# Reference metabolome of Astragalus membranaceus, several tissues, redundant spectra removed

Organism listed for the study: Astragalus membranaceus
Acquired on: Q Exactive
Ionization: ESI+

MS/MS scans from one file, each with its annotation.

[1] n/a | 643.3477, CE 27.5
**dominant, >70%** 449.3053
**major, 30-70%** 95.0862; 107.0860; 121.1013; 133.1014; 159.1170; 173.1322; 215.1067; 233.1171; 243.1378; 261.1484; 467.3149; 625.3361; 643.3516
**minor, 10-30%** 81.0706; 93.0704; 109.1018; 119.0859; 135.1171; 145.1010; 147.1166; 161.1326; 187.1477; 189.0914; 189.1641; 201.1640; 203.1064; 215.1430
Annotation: Ion formula C36H51O10+; adduct and structure open. (p = 1.00).
Fragment ions: 81.0706 C6H9+ | 93.0704 C7H9+ | 95.0862 C7H11+ | 107.0860 C8H11+ | 109.1018 C8H13+ | 119.0859 C9H11+ | 121.1013 C9H13+ | 133.1014 C10H13+ | 135.1171 C10H15+ | 145.1010 C11H13+ | 147.1166 C11H15+ | 159.1170 C12H15+ | 161.1326 C12H17+ | 173.1322 C13H17+ | 187.1477 C14H19+ | 189.0914 C12H13O2+ | 189.1641 C14H21+ | 201.1640 C15H21+ | 203.1064 C13H15O2+ | 215.1067 C14H15O2+ | 215.1430 C15H19O+ | 233.1171 C14H17O3+ | 243.1378 C16H19O2+ | 261.1484 C16H21O3+ | 449.3053 C30H41O3+ | 467.3149 C30H43O4+ | 625.3361 C36H49O9+ | 643.3516 C36H51O10+ precursor

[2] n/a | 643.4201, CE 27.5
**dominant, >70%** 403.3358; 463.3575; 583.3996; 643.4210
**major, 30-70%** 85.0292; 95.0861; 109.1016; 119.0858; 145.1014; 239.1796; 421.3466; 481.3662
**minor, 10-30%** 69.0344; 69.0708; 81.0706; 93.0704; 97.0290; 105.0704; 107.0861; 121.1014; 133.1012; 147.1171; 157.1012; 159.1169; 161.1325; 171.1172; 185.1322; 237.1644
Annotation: Ion formula C38H59O8+; adduct and structure open. (p = 0.91).
Fragment ions: 69.0344 C4H5O+ | 69.0708 C5H9+ | 81.0706 C6H9+ | 85.0292 C4H5O2+ | 93.0704 C7H9+ | 95.0861 C7H11+ | 97.0290 C5H5O2+ | 105.0704 C8H9+ | 107.0861 C8H11+ | 109.1016 C8H13+ | 119.0858 C9H11+ | 121.1014 C9H13+ | 133.1012 C10H13+ | 145.1014 C11H13+ | 147.1171 C11H15+ | 157.1012 C12H13+ | 159.1169 C12H15+ | 161.1325 C12H17+ | 171.1172 C13H15+ | 185.1322 C14H17+ | 237.1644 C18H21+ | 239.1796 C18H23+ | 403.3358 C30H43+ | 421.3466 C30H45O+ | 463.3575 C32H47O2+ | 583.3996 C36H55O6+ | 643.4210 C38H59O8+ precursor

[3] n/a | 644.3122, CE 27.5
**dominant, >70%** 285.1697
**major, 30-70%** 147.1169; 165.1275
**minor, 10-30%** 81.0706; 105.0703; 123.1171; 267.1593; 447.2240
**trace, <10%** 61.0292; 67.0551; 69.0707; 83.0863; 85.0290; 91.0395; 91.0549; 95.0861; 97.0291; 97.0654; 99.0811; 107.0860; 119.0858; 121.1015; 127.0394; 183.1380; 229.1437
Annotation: Ion C27H50NO16+, likely [M+NH4]+ of C27H46O16; structure open. (p = 0.98).
Fragment ions: 61.0292 C2H5O2+ | 81.0706 C6H9+ | 85.0290 C4H5O2+ | 91.0395 C3H7O3+ | 95.0861 C7H11+ | 97.0291 C5H5O2+ | 105.0703 C8H9+ | 107.0860 C8H11+ | 119.0858 C9H11+ | 121.1015 C9H13+ | 123.1171 C9H15+ | 147.1169 C11H15+ | 165.1275 C11H17O+ | 229.1437 C12H21O4+ | 267.1593 C15H23O4+ | 285.1697 C15H25O5+ | 447.2240 C21H35O10+

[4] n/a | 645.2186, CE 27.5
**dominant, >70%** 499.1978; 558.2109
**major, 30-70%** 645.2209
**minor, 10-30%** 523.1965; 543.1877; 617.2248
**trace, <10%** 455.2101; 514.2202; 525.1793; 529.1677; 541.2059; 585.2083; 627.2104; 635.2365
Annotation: C30H37ClF3N2O8+ fits the precursor and fragments; [M+H]+ of C30H36ClF3N2O8. Structure not assigned.
Fragment ions: 541.2059 C27H32F3O8+ | 558.2109 C30H31F3NO6+ | 585.2083 C29H36ClF2O8+ | 617.2248 C29H37ClF3N2O7+ | 627.2104 C30H35ClF3N2O7+ | 645.2209 C30H37ClF3N2O8+ precursor

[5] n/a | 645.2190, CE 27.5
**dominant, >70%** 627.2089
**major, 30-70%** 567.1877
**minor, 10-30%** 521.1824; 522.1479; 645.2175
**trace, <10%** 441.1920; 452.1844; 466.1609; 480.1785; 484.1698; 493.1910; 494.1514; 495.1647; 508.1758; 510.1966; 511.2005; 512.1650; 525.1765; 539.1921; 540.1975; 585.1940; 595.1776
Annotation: C30H37ClF3N2O8+ fits the precursor and fragments; [M+H]+ of C30H36ClF3N2O8. Structure not assigned.
Fragment ions: 494.1514 C29H24ClF3NO+ | 521.1824 C27H29ClF3N2O3+ | 522.1479 C26H28ClFO8+• | 539.1921 C27H31ClF3N2O4+ | 567.1877 C28H31ClF3N2O5+ | 627.2089 C30H35ClF3N2O7+ | 645.2175 C30H37ClF3N2O8+ precursor
